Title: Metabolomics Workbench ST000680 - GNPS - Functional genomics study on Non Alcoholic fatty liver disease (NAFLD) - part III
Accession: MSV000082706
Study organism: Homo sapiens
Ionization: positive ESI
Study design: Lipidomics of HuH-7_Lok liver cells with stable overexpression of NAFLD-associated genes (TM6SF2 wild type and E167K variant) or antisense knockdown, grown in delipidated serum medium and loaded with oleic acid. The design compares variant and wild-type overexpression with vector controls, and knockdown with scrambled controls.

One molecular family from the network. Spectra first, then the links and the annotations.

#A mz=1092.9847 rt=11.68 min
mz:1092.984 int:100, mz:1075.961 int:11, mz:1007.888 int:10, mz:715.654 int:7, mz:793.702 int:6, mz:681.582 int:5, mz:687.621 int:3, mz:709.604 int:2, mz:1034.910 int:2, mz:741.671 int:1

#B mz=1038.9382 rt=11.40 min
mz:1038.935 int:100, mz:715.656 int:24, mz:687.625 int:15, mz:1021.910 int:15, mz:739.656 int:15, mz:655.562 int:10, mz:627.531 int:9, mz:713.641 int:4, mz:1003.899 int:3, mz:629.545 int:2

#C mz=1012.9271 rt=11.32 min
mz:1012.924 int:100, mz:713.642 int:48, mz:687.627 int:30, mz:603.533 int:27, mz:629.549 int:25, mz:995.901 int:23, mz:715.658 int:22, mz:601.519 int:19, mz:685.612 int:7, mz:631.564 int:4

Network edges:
B = C +C2H2 (26.011)
A = B +C4H6 (54.047)

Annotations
B: Best ion formula, uncertain: C67H124NO6+.
C: Level 3: TG 62:4 | C65H118O6 | [M+NH4]+. Only the total of carbons and double bonds is known.
A: Ion formula C71H130NO6+; adduct and structure open. (p = 0.97)
